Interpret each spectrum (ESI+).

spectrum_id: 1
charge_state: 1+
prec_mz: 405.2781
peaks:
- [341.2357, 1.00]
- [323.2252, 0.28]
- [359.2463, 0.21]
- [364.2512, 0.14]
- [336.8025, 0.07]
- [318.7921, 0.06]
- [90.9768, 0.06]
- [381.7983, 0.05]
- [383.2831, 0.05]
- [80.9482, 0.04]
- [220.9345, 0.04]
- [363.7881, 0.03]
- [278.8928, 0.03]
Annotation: Not annotated. Retention time: 271 s. CE 25.

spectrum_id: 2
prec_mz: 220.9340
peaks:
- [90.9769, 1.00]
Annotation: Unknown. Retention time: 286 s. CE 25.

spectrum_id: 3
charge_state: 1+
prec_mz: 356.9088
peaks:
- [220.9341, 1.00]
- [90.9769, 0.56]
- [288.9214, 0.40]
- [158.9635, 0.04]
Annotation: Unknown. Retention time: 295 s. CE 25.

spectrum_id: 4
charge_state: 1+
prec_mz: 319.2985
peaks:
- [319.2999, 1.00, "C22H39O+ precursor"]
- [95.0859, 0.19, "C7H11+"]
- [81.0703, 0.16, "C6H9+"]
- [109.1013, 0.14, "C8H13+"]
- [123.1168, 0.10, "C9H15+ (C13H24O lost)"]
- [301.2882, 0.08, "C22H37+ (H2O lost)"]
- [137.1325, 0.06, "C10H17+ (C12H22O lost)"]
- [121.1010, 0.05, "C9H13+ (C13H26O lost)"]
- [135.1162, 0.04, "C10H15+ (C12H24O lost)"]
- [97.1014, 0.03, "C7H13+"]
- [83.0858, 0.03, "C6H11+"]
- [149.1323, 0.03, "C11H17+ (C11H22O lost)"]
- [151.1474, 0.02, "C11H19+ (C11H20O lost)"]
- [175.1479, 0.02, "C13H19+ (C9H20O lost)"]
- [93.0698, 0.02, "C7H9+"]
- [249.2200, 0.02]
- [107.0857, 0.02, "C8H11+"]
- [90.9768, 0.02]
- [257.2656, 0.02]
- [133.1005, 0.02, "C10H13+ (C12H26O lost)"]
- [179.1797, 0.02, "C13H23+ (C9H16O lost)"]
- [165.1640, 0.02, "C12H21+ (C10H18O lost)"]
- [111.1168, 0.01, "C8H15+"]
- [147.1162, 0.01, "C11H15+ (C11H24O lost)"]
- [236.9193, 0.01]
- [263.2374, 0.01, "C18H31O+ (C4H8 lost)"]
- [254.8913, 0.01]
- [235.2050, 0.01, "C16H27O+ (C6H12 lost)"]
Annotation: The ion is C22H39O+. Class: Fatty Acyls. Retention time: 278 s. CE 25.

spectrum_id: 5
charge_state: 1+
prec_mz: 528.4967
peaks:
- [528.4974, 1.00, "C32H66NO4+ precursor"]
- [272.2577, 0.22, "C16H34NO2+"]
- [283.2624, 0.20, "C18H35O2+"]
- [444.3278, 0.02]
- [200.2006, 0.02, "C12H26NO+"]
- [466.4599, 0.02]
- [324.8922, 0.02]
- [392.8783, 0.02]
- [482.2724, 0.01]
- [255.2320, 0.01, "C16H31O2+"]
- [208.9552, 0.01]
- [290.2685, 0.01, "C16H36NO3+"]
- [300.2890, 0.01]
- [90.9768, 0.01]
Annotation: Likely formula C32H65NO4 ([M+H]+, ion C32H66NO4+). Class: Fatty Acyls. Retention time: 375 s. CE 25.
Candidates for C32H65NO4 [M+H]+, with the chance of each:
- CCCCCCCCCCCCCCCC(=O)OCCN(CCCCCCCCCC)CCOCCO (in silico), p=20%
- other, p=80%

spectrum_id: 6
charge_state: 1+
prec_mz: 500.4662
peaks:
- [500.4662, 1.00, "C30H62NO4+ precursor"]
- [244.2267, 0.26, "C14H30NO2+"]
- [283.2626, 0.24, "C18H35O2+"]
- [438.4315, 0.03, "C28H56NO2+ (C2H6O2 lost)"]
- [455.2199, 0.02]
- [381.1833, 0.02]
- [200.2006, 0.01, "C12H26NO+"]
- [381.2968, 0.01]
- [262.2370, 0.01]
Annotation: Tentative composition C30H62NO4+. Retention time: 274 s. CE 25.

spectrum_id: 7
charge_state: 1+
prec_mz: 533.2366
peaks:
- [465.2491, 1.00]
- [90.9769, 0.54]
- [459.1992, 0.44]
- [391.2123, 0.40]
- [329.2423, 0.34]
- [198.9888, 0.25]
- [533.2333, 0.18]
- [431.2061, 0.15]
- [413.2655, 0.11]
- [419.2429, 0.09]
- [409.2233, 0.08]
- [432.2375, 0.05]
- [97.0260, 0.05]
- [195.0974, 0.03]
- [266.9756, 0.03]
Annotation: Not annotated. Retention time: 275 s. CE 25.

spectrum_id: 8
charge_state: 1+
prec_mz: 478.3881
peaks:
- [88.1124, 1.00, "C5H14N+"]
- [262.9219, 0.04]
- [88.0761, 0.03]
Annotation: Tentative composition C29H52NO4+. Retention time: 282 s. CE 25.

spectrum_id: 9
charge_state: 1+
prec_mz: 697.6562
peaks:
- [360.3228, 1.00, "C22H43NNaO+"]
- [184.0730, 0.05]
Annotation: The ion is C44H86N2NaO2+. Another ion of the same compound would help confirm this. Retention time: 377 s. CE 25.

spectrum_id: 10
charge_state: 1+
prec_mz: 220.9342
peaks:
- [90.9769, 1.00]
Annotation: No confident match or formula. Retention time: 333 s. CE 25.

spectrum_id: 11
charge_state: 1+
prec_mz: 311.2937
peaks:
- [311.2932, 1.00, "C20H39O2+ precursor"]
- [95.0859, 0.03, "C7H11+"]
- [90.9770, 0.03]
- [275.2004, 0.03]
- [293.2114, 0.03]
- [81.0702, 0.02, "C6H9+"]
- [109.1014, 0.02, "C8H13+"]
- [97.1013, 0.02, "C7H13+"]
- [83.0857, 0.02, "C6H11+"]
- [265.9132, 0.02]
- [247.9028, 0.01]
- [123.1165, 0.01, "C9H15+ (C11H24O2 lost)"]
- [135.1167, 0.01, "C10H15+ (C10H24O2 lost)"]
- [214.2584, 0.01]
- [121.1011, 0.01, "C9H13+ (C11H26O2 lost)"]
- [93.0701, 0.01, "C7H9+"]
- [276.2766, 0.01]
- [163.1474, 0.01, "C12H19+ (C8H20O2 lost)"]
- [111.0804, 0.01, "C7H11O+"]
- [85.1013, 0.01, "C6H13+"]
- [125.0954, 0.01, "C8H13O+ (C12H26O lost)"]
- [265.2139, 0.01]
- [275.2332, 0.01]
- [149.1317, 0.01, "C11H17+ (C9H22O2 lost)"]
- [141.1267, 0.01, "C9H17O+ (C11H22O lost)"]
- [219.2102, 0.01]
Annotation: The ion is C20H39O2+. Retention time: 273 s. CE 25.
Candidates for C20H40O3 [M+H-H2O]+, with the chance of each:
- Glycol stearate, CCCCCCCCCCCCCCCCCC(=O)OCCO, p=11%
- other, p=89%

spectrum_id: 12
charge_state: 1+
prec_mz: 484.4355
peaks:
- [484.4353, 1.00, "C29H58NO4+ precursor"]
- [85.0288, 0.49, "C4H5O2+"]
- [425.3624, 0.09, "C26H49O4+ (C3H9N lost)"]
- [90.9769, 0.04]
- [288.9212, 0.04]
- [220.9342, 0.03]
- [280.8915, 0.02]
- [133.1012, 0.02, "C10H13+"]
- [144.1015, 0.02]
- [97.1013, 0.02]
- [80.9483, 0.02]
Annotation: Lipid: CAR 22:0 (C29H57NO4, [M+H]+). Retention time: 352 s. CE 25.

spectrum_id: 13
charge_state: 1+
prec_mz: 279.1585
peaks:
- [149.0231, 1.00, "C8H5O3+ (C8H18O lost)"]
- [80.9482, 0.97]
- [261.2200, 0.23]
- [90.9769, 0.20]
- [95.0858, 0.19, "C7H11+ (C9H12O4 lost)"]
- [243.2098, 0.17]
- [121.1013, 0.16, "C9H13+ (C7H10O4 lost)"]
- [81.0702, 0.16, "C6H9+ (C10H14O4 lost)"]
- [109.1014, 0.12, "C8H13+ (C8H10O4 lost)"]
- [135.1169, 0.10, "C10H15+ (C6H8O4 lost)"]
- [141.1271, 0.10, "C9H17O+ (C7H6O3 lost)"]
- [107.0857, 0.09, "C8H11+ (C8H12O4 lost)"]
- [135.0804, 0.08, "C9H11O+ (C7H12O3 lost)"]
- [93.0702, 0.08, "C7H9+ (C9H14O4 lost)"]
- [149.0955, 0.07, "C10H13O+ (C6H10O3 lost)"]
- [133.1010, 0.07, "C10H13+ (C6H10O4 lost)"]
- [119.0852, 0.07, "C9H11+ (C7H12O4 lost)"]
- [123.1168, 0.07, "C9H15+ (C7H8O4 lost)"]
- [155.1432, 0.06, "C10H19O+ (C6H4O3 lost)"]
- [164.9204, 0.06]
- [161.1316, 0.06, "C12H17+ (C4H6O4 lost)"]
- [107.9666, 0.06]
- [137.1322, 0.05, "C10H17+ (C6H6O4 lost)"]
- [219.2108, 0.05]
- [147.1164, 0.05, "C11H15+ (C5H8O4 lost)"]
- [131.0854, 0.05, "C10H11+ (C6H12O4 lost)"]
- [173.1316, 0.05, "C13H17+ (C3H6O4 lost)"]
- [149.1324, 0.05, "C11H17+ (C5H6O4 lost)"]
Annotation: The ion is C16H23O4+. Class: Benzene and substituted derivatives. Retention time: 333 s. CE 25.

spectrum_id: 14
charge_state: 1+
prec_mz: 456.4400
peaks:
- [456.4400, 1.00, "C28H58NO3+ precursor"]
- [200.2004, 0.46, "C12H26NO+"]
- [283.2625, 0.35, "C18H35O2+ (C10H23NO lost)"]
- [218.2108, 0.02, "C12H28NO2+"]
- [415.2714, 0.02]
Annotation: Formula C28H57NO3 ([M+H]+), rings plus double bonds: 1. No structure assigned. Retention time: 289 s. CE 25.

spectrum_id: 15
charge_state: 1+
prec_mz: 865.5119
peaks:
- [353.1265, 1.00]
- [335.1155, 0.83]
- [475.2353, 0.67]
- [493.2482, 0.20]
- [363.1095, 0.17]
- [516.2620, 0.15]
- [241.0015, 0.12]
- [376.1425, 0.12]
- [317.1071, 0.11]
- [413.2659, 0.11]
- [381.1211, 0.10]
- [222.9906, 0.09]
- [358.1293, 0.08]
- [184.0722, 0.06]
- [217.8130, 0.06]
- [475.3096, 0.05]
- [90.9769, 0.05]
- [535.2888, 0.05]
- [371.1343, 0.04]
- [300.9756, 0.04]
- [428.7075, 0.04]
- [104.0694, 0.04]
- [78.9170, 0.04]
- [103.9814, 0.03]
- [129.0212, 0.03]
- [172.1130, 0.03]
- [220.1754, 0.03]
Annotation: No confident match or formula. Retention time: 287 s. CE 25.

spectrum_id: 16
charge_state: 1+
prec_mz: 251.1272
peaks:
- [149.0231, 1.00, "C8H5O3+ (C6H14O lost)"]
- [233.1895, 0.20]
- [215.1791, 0.18]
- [121.1012, 0.10, "C9H13+ (C5H6O4 lost)"]
- [95.0858, 0.08, "C7H11+ (C7H8O4 lost)"]
- [135.0804, 0.08, "C9H11O+ (C5H8O3 lost)"]
- [133.1011, 0.08, "C10H13+ (C4H6O4 lost)"]
- [167.0337, 0.08, "C8H7O4+ (C6H12 lost)"]
- [81.0703, 0.08, "C6H9+ (C8H10O4 lost)"]
- [107.0856, 0.07, "C8H11+ (C6H8O4 lost)"]
- [119.0855, 0.07, "C9H11+ (C5H8O4 lost)"]
- [93.0701, 0.06, "C7H9+ (C7H10O4 lost)"]
- [109.1012, 0.06, "C8H13+ (C6H6O4 lost)"]
- [135.1165, 0.06, "C10H15+ (C4H4O4 lost)"]
- [127.1117, 0.05, "C8H15O+ (C6H4O3 lost)"]
- [149.0959, 0.05, "C10H13O+ (C4H6O3 lost)"]
- [97.0651, 0.05, "C6H9O+ (C8H10O3 lost)"]
- [113.0963, 0.05, "C7H13O+ (C7H6O3 lost)"]
- [159.1164, 0.05, "C12H15+ (C2H4O4 lost)"]
- [147.1167, 0.04, "C11H15+ (C3H4O4 lost)"]
- [145.1006, 0.04, "C11H13+ (C3H6O4 lost)"]
- [167.1429, 0.04, "C11H19O+ (C3O3 lost)"]
- [123.1166, 0.04, "C9H15+ (C5H4O4 lost)"]
- [99.0809, 0.04, "C6H11O+ (C8H8O3 lost)"]
- [141.1268, 0.04]
- [149.1325, 0.04, "C11H17+ (C3H2O4 lost)"]
- [131.0858, 0.04]
- [79.0545, 0.04]
Annotation: Likely formula C14H18O4 ([M+H]+, ion C14H19O4+). Class: Benzene and substituted derivatives. Retention time: 284 s. CE 25.
Candidates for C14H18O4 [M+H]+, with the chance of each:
- Diisopropyl phthalate, CC(C)OC(=O)c1ccccc1C(=O)OC(C)C, p=10%
- Dipropyl phthalate, CCCOC(=O)c1ccccc1C(=O)OCCC, p=5%
- Monohexyl Phthalate, CCCCCCOC(=O)c1ccccc1C(=O)O, p=3%
- other, p=82%

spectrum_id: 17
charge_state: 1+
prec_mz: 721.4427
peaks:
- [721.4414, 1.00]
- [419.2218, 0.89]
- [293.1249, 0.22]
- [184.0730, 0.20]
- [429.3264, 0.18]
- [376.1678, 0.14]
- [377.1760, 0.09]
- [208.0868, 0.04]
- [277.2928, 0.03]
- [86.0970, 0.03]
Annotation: Unassigned. Retention time: 379 s. CE 25.

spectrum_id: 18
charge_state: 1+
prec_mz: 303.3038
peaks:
- [303.3039, 1.00, "C22H39+ precursor"]
- [135.1166, 0.16, "C10H15+ (C12H24 lost)"]
- [121.1011, 0.13, "C9H13+ (C13H26 lost)"]
- [149.1323, 0.11, "C11H17+ (C11H22 lost)"]
- [95.0858, 0.08, "C7H11+"]
- [81.0702, 0.06, "C6H9+"]
- [163.1478, 0.06, "C12H19+ (C10H20 lost)"]
- [109.1012, 0.06, "C8H13+ (C14H26 lost)"]
- [107.0856, 0.04, "C8H11+ (C14H28 lost)"]
- [123.1168, 0.04, "C9H15+ (C13H24 lost)"]
- [177.1635, 0.03, "C13H21+ (C9H18 lost)"]
- [93.0701, 0.03, "C7H9+"]
- [83.0859, 0.02, "C6H11+"]
- [97.1014, 0.02, "C7H13+"]
- [191.1792, 0.02, "C14H23+ (C8H16 lost)"]
- [137.1324, 0.02, "C10H17+ (C12H22 lost)"]
- [247.2422, 0.02, "C18H31+ (C4H8 lost)"]
- [233.2266, 0.02, "C17H29+ (C5H10 lost)"]
- [221.2257, 0.02, "C16H29+ (C6H10 lost)"]
- [205.1951, 0.02, "C15H25+ (C7H14 lost)"]
- [111.1170, 0.01, "C8H15+ (C14H24 lost)"]
- [219.2106, 0.01, "C16H27+ (C6H12 lost)"]
- [207.2097, 0.01]
- [90.9769, 0.01]
- [151.1482, 0.01, "C11H19+ (C11H20 lost)"]
- [79.0546, 0.01, "C6H7+"]
- [193.1947, 0.01, "C14H25+ (C8H14 lost)"]
- [165.1632, 0.01, "C12H21+ (C10H18 lost)"]
Annotation: The ion is C22H39+. Possibly formed in the source. Retention time: 376 s. CE 25.

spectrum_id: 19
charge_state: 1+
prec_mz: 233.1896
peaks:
- [233.1902, 1.00, "C16H25O+ precursor"]
- [215.1790, 0.28, "C16H23+ (H2O lost)"]
- [164.9183, 0.27]
- [121.1010, 0.18, "C9H13+ (C7H12O lost)"]
- [135.1165, 0.14, "C10H15+ (C6H10O lost)"]
- [96.9217, 0.13]
- [100.0761, 0.10]
- [107.0856, 0.09, "C8H11+ (C8H14O lost)"]
- [95.0860, 0.08, "C7H11+ (C9H14O lost)"]
- [81.0704, 0.08, "C6H9+ (C10H16O lost)"]
- [149.1324, 0.07, "C11H17+ (C5H8O lost)"]
- [133.1009, 0.07, "C10H13+ (C6H12O lost)"]
- [173.0810, 0.07]
- [149.0959, 0.06, "C10H13O+ (C6H12 lost)"]
- [93.0702, 0.06, "C7H9+ (C9H16O lost)"]
- [173.1327, 0.06, "C13H17+ (C3H8O lost)"]
- [145.1010, 0.06, "C11H13+ (C5H12O lost)"]
- [159.0653, 0.06]
- [159.1169, 0.06, "C12H15+ (C4H10O lost)"]
- [119.0853, 0.05, "C9H11+ (C7H14O lost)"]
- [215.1433, 0.05]
- [109.1016, 0.05, "C8H13+ (C8H12O lost)"]
- [123.1168, 0.05, "C9H15+ (C7H10O lost)"]
- [147.1169, 0.05, "C11H15+ (C5H10O lost)"]
- [163.1479, 0.04, "C12H19+ (C4H6O lost)"]
- [161.1326, 0.04, "C12H17+ (C4H8O lost)"]
- [79.0546, 0.04, "C6H7+ (C10H18O lost)"]
- [131.0855, 0.04, "C10H11+ (C6H14O lost)"]
Annotation: The ion is C16H25O+. Retention time: 304 s. CE 25.

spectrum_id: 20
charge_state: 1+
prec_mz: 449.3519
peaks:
- [449.3514, 1.00, "C30H45N2O+ precursor"]
- [185.1069, 0.33, "C12H13N2+"]
- [183.0913, 0.07, "C12H11N2+"]
- [281.1645, 0.02, "C18H21N2O+ (C12H24 lost)"]
- [267.1481, 0.01]
- [97.1014, 0.01]
- [295.1795, 0.01]
- [184.0987, 0.01]
- [83.0860, 0.01]
- [253.1340, 0.01]
Annotation: The ion is C30H45N2O+. Retention time: 292 s. CE 25.

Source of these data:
Sample origin: Homo sapiens
Instrument: ABI Sciex 6600 TripleTOF
Study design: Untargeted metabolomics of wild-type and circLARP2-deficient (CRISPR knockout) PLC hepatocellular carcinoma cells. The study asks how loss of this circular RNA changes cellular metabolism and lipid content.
Sample metadata: strain: PLC/PRF/5 (PLC) hepatocellular carcinoma cell line; material: Cultured cells; genotype: circLARP2 knockout; chromatography: HILIC; ACQUITY UPLC BEH Amide (100 x 2.1mm,1.7um)
Dataset: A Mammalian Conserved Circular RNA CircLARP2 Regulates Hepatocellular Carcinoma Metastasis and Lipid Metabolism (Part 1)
